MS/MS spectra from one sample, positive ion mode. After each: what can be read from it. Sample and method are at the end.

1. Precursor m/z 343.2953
mz:240.2325 int:1.000 = C15H30NO+ (C4H9NO2 lost)
mz:241.2358 int:0.176
mz:313.1701 int:0.027
mz:327.1859 int:0.034
mz:328.1929 int:0.037
mz:329.2013 int:0.079
ID: The ion is C19H39N2O3+. Class: Carboxylic acids and derivatives. tR 13.7 min.

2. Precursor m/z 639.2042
mz:117.0544 int:0.035 = C5H9O3+
mz:139.0376 int:0.021
mz:149.0235 int:0.071 = C8H5O3+
mz:163.0385 int:0.060 = C9H7O3+
mz:171.0054 int:0.041
mz:217.0855 int:0.178 = C13H13O3+
mz:249.0761 int:0.059 = C13H13O5+
mz:257.0786 int:0.211 = C13H14NaO4+
mz:267.0877 int:0.035
mz:283.0791 int:0.088 = C11H16NaO7+
mz:305.0635 int:0.157 = C13H14NaO7+
mz:335.1481 int:0.087 = C18H23O6+
mz:351.1446 int:0.135
mz:373.1255 int:0.117 = C18H22NaO7+
mz:375.1393 int:0.046
mz:509.1784 int:0.060
mz:523.1571 int:0.085 = C26H28NaO10+ (C5H8O3 lost)
mz:539.1509 int:0.452 = C26H28NaO11+ (C5H8O2 lost)
mz:540.1524 int:0.119
mz:567.2206 int:0.245
mz:568.2224 int:0.048
mz:639.2040 int:1.000 = C31H36NaO13+ (precursor)
ID: Likely formula C31H36O13 ([M+Na]+, ion C31H36NaO13+). tR 18.4 min.

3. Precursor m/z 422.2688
mz:158.0964 int:0.508 = C11H12N+
mz:173.1199 int:0.145 = C12H15N+•
mz:175.1118 int:0.150 = C12H15O+
mz:236.1069 int:0.048 = C16H14NO+ (C11H22O2 lost)
mz:250.1226 int:0.027
mz:276.1379 int:0.073 = C19H18NO+ (C8H18O2 lost)
mz:277.1452 int:0.081
mz:280.1700 int:0.021
mz:292.1697 int:1.000 = C20H22NO+ (C7H14O2 lost)
mz:293.1774 int:0.538 = C20H23NO+•
mz:306.1835 int:0.037
mz:318.2217 int:0.126 = C23H28N+ (C4H8O3 lost)
mz:320.2009 int:0.351 = C22H26NO+ (C5H10O2 lost)
mz:325.1672 int:0.150 = C20H23NO3+•
mz:334.1812 int:0.183
mz:334.2163 int:0.028
mz:335.2244 int:0.262 = C23H29NO+•
mz:348.2325 int:0.115 = C24H30NO+ (C3H6O2 lost)
mz:350.1749 int:0.080 = C22H24NO3+ (C5H12 lost)
mz:366.2063 int:0.348 = C23H28NO3+ (C4H8 lost)
mz:367.2137 int:0.022
mz:422.2692 int:0.371 = C27H36NO3+ (precursor)
ID: Likely formula C27H35NO3 ([M+H]+, ion C27H36NO3+). tR 20.1 min.

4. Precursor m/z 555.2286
mz:72.0805 int:0.346 = C4H10N+
mz:107.0489 int:0.412 = C7H7O+
mz:128.0525 int:0.183 = C6H10NS+
mz:149.0231 int:0.494 = C8H5O3+
mz:153.0656 int:0.321 = C7H9N2O2+
mz:173.0088 int:0.415 = C7H9OS2+
mz:178.1224 int:0.540 = C11H16NO+
mz:180.1381 int:1.000 = C11H18NO+
mz:185.0374 int:0.169
mz:193.0495 int:0.191 = C10H9O4+
mz:206.1173 int:0.509 = C12H16NO2+
mz:207.0647 int:0.248 = C11H11O4+
mz:212.1099 int:0.459 = C11H18NOS+
mz:217.0856 int:0.189 = C13H13O3+
mz:235.0966 int:0.158
mz:239.0838 int:0.178 = C11H15N2O2S+
mz:240.1054 int:0.220 = C12H18NO2S+
mz:244.0821 int:0.725
mz:272.0776 int:0.188 = C12H18NO2S2+
mz:278.1135 int:0.288 = C13H16N3O4+
mz:285.1083 int:0.276
mz:351.1792 int:0.244 = C19H27O6+
ID: Tentative composition C25H39N4O6S2+. tR 14.5 min.
Ranked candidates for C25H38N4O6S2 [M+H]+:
- CC=C1NC(=O)C2CCSSCCC=CC(CC(=O)NC(C(C)C)C(=O)N2)OC(=O)C(C(C)C)NC1=O: 8%
- CC=C1NC(=O)C2CSSCCC=CC(CC(=O)NC(C(C)C)C(=O)N2)OC(=O)C(C(C)CC)NC1=O (in silico): 4%
- other: 88%

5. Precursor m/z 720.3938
mz:198.0529 int:0.325 = C10H9NNaO2+
mz:287.1372 int:0.197 = C14H17N5O2+•
mz:344.1939 int:0.424 = C17H27N3NaO3+
mz:345.1776 int:0.587 = C17H26N2NaO4+
mz:352.1974 int:0.159 = C16H26N5O4+
mz:354.2151 int:0.673 = C19H29N3NaO2+
mz:362.2028 int:0.160 = C14H28N5O6+
mz:363.1884 int:0.110 = C17H28N2NaO5+
mz:380.1917 int:0.076 = C17H26N5O5+
mz:398.2045 int:0.775 = C20H29N3NaO4+
mz:416.2521 int:0.522 = C21H35N3NaO4+
mz:443.2622 int:0.188
mz:444.2458 int:0.234
mz:462.2582 int:0.792
mz:465.2819 int:0.263
mz:509.2694 int:0.141
mz:547.3221 int:0.109 = C29H48NaO8+ (C8H7N5 lost)
mz:563.3197 int:1.000 = C30H44N4NaO5+ (C7H11NO3 lost)
mz:608.3400 int:0.094 = C31H47N5NaO6+ (C6H8O2 lost)
mz:609.3250 int:0.814 = C31H46N4NaO7+ (C6H9NO lost)
mz:676.4038 int:0.326 = C36H55N5NaO6+ (CO2 lost)
mz:720.3914 int:0.216 = C37H55N5NaO8+ (precursor)
ID: Likely formula C37H55N5O8 ([M+Na]+, ion C37H55N5NaO8+). tR 17.9 min.

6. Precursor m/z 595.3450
mz:155.0677 int:0.007 = C6H12NaO3+
mz:185.0429 int:0.007
mz:199.0936 int:0.007 = C8H16NaO4+
mz:229.0687 int:0.006 = C8H14NaO6+
mz:345.1503 int:0.011 = C14H26NaO8+
mz:537.3397 int:0.136
mz:538.3427 int:0.040
mz:539.3496 int:0.007
mz:595.3452 int:1.000 = C30H52NaO10+ (precursor)
ID: Likely formula C30H52O10 ([M+Na]+, ion C30H52NaO10+). tR 18.8 min.
Ranked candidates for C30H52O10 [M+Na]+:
- CCCCCCCCc1ccc(OCCOCCOCCOCCOCCOCCOCCOCC(=O)O)cc1: 34%
- CC(C)(C)CC(C)(C)c1ccc(OCCOCCOCCOCCOCCOCCOCCOCC(=O)O)cc1 (in silico): 10%
- other: 56%

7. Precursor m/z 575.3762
mz:349.1833 int:0.083 = C14H30NaO8+
mz:407.1888 int:0.562 = C16H32NaO10+ (C12H24 lost)
mz:408.1924 int:0.095
mz:517.3705 int:0.156 = C26H54NaO8+ (C2H2O2 lost)
mz:518.3738 int:0.050
mz:575.3763 int:1.000 = C28H56NaO10+ (precursor)
ID: Likely formula C28H56O10 ([M+Na]+, ion C28H56NaO10+). Class: Carboxylic acids and derivatives. tR 19.2 min.
Ranked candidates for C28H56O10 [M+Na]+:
- CCCCCCCCCCCCOCCOCCOCCOCCOCCOCCOCCOCC(=O)O: 45%
- CCCCCCCCCCCCOC(=O)COCCOCCOCCOCCOCCOCCOCCO (in silico): 5%
- other: 50%

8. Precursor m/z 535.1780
mz:52.0007 int:0.042
mz:81.0692 int:0.037
mz:142.1645 int:0.040
mz:149.0226 int:0.099 = C8H5O3+
mz:156.1008 int:0.072
mz:159.1147 int:0.042
mz:161.0956 int:0.055 = C11H13O+
mz:171.0042 int:0.104
mz:173.0750 int:0.039
mz:193.0494 int:0.054 = C10H9O4+
mz:207.0646 int:0.041 = C11H11O4+
mz:207.1372 int:0.043 = C13H19O2+
mz:208.1686 int:0.067
mz:217.0838 int:0.066 = C11H14NaO3+
mz:289.0675 int:0.102 = C13H14NaO6+
mz:321.0944 int:1.000 = C14H18NaO7+
mz:383.9380 int:0.043
mz:387.1413 int:0.162 = C19H24NaO7+ (C5H8O5 lost)
mz:419.1673 int:0.781 = C20H28NaO8+ (C4H4O4 lost)
mz:420.6929 int:0.038
mz:503.1514 int:0.265 = C23H28NaO11+ (CH4O lost)
mz:535.1757 int:0.362 = C24H32NaO12+ (precursor)
ID: Likely formula C24H32O12 ([M+Na]+, ion C24H32NaO12+). tR 15.1 min.

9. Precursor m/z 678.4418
mz:57.0697 int:0.086 = C4H9+
mz:87.0439 int:0.301 = C4H7O2+
mz:89.0595 int:0.176 = C4H9O2+
mz:103.0388 int:1.000 = C4H7O3+
mz:103.0750 int:0.038
mz:104.0422 int:0.026
mz:119.0854 int:0.024
mz:121.0647 int:0.189 = C8H9O+
mz:131.0701 int:0.085 = C6H11O3+
mz:133.0857 int:0.121 = C6H13O3+
mz:135.0805 int:0.054 = C9H11O+
mz:147.0653 int:0.080 = C6H11O4+
mz:147.0804 int:0.161 = C10H11O+
mz:149.0962 int:0.065 = C10H13O+
mz:165.0911 int:0.111 = C10H13O2+
mz:175.0970 int:0.035
mz:177.1274 int:0.029
mz:209.1174 int:0.023
mz:233.1900 int:0.475 = C16H25O+
mz:234.1932 int:0.058
mz:277.2162 int:0.319 = C18H29O2+
mz:278.2194 int:0.040
ID: Likely formula C34H60O12 ([M+NH4]+, ion C34H64NO12+). tR 18.8 min.
Ranked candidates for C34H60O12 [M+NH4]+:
- CC(C)(C)CC(C)(C)c1ccc(OCCOCCOCCOCCOCCOCCOCCOCCOCCOCC(=O)O)cc1 (in silico): 13%
- CCCCCCCCc1ccc(OCCOCCOCCOCCOCCOCCOCCOCCOCCOCC(=O)O)cc1: 9%
- other: 78%

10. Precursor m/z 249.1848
mz:133.0645 int:0.034
mz:133.1011 int:0.067 = C10H13+ (C6H12O2 lost)
mz:145.1017 int:0.027
mz:150.0675 int:0.582 = C9H10O2+•
mz:160.1246 int:0.212 = C12H16+•
mz:161.0961 int:1.000 = C11H13O+ (C5H12O lost)
mz:175.1119 int:0.038
mz:176.1198 int:0.033
mz:189.0909 int:0.029
mz:189.1278 int:0.039
mz:189.1633 int:0.027
mz:193.1006 int:0.043
mz:193.1227 int:0.046 = C12H17O2+ (C4H8 lost)
mz:207.1170 int:0.059
mz:207.1381 int:0.037
mz:217.1224 int:0.037
mz:221.1334 int:0.048
mz:229.0645 int:0.047
mz:231.1399 int:0.028
mz:234.1035 int:0.052
mz:243.0797 int:0.031
mz:249.1857 int:0.249 = C16H25O2+ (precursor)
ID: The ion is C16H25O2+. tR 20.1 min.

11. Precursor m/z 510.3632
mz:57.0333 int:1.000 = C3H5O+
mz:59.0492 int:0.221 = C3H7O+
mz:69.0699 int:0.057 = C5H9+
mz:73.0647 int:0.188 = C4H9O+
mz:81.0699 int:0.223 = C6H9+
mz:87.0437 int:0.269 = C4H7O2+
mz:89.0597 int:0.054 = C4H9O2+
mz:97.0646 int:0.125 = C6H9O+
mz:99.0802 int:0.403 = C6H11O+
mz:110.1464 int:0.059
mz:115.0753 int:0.665 = C6H11O2+
mz:117.0910 int:0.068 = C6H13O2+
mz:145.0860 int:0.292 = C7H13O3+
mz:157.1222 int:0.703 = C9H17O2+
mz:160.1683 int:0.054 = C9H22NO+
mz:172.8681 int:0.056
mz:184.0733 int:0.274 = C9H12O4+•
ID: Tentative composition C25H52NO9+. tR 18.7 min.

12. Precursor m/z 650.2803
mz:59.0489 int:0.162 = C3H7O+
mz:73.0644 int:0.146 = C4H9O+
mz:117.0546 int:0.823 = C5H9O3+
mz:149.0234 int:1.000 = C8H5O3+
mz:163.0390 int:0.498 = C9H7O3+
mz:189.0548 int:0.355 = C11H9O3+
mz:193.0488 int:0.190 = C10H9O4+
mz:207.0646 int:0.265 = C11H11O4+
mz:217.0860 int:0.357 = C13H13O3+
mz:235.0959 int:0.257 = C13H15O4+
mz:253.1060 int:0.098 = C13H17O5+
mz:283.0817 int:0.301 = C13H15O7+
mz:309.1332 int:0.080 = C16H21O6+
mz:351.1425 int:0.143 = C18H23O7+
mz:351.1785 int:0.080 = C19H27O6+
mz:364.8911 int:0.059
mz:377.0283 int:0.061
mz:383.1110 int:0.103 = C21H19O7+
mz:401.1199 int:0.099
mz:415.1381 int:0.654 = C22H23O8+
mz:441.1526 int:0.148 = C24H25O8+
mz:499.1578 int:0.104
ID: Likely formula C32H40O13 ([M+NH4]+, ion C32H44NO13+). Class: Carboxylic acids and derivatives. tR 18.3 min.

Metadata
Source given for the study: environmental samples
Mass spectrometer: Q Exactive
Study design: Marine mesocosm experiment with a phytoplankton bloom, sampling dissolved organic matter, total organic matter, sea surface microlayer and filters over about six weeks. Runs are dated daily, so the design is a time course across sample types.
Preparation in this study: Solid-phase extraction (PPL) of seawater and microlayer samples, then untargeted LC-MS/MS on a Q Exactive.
Extract: solid-phase extraction (PPL)
Setting: seaspray mesocosm
Material: dissolved organic matter
Data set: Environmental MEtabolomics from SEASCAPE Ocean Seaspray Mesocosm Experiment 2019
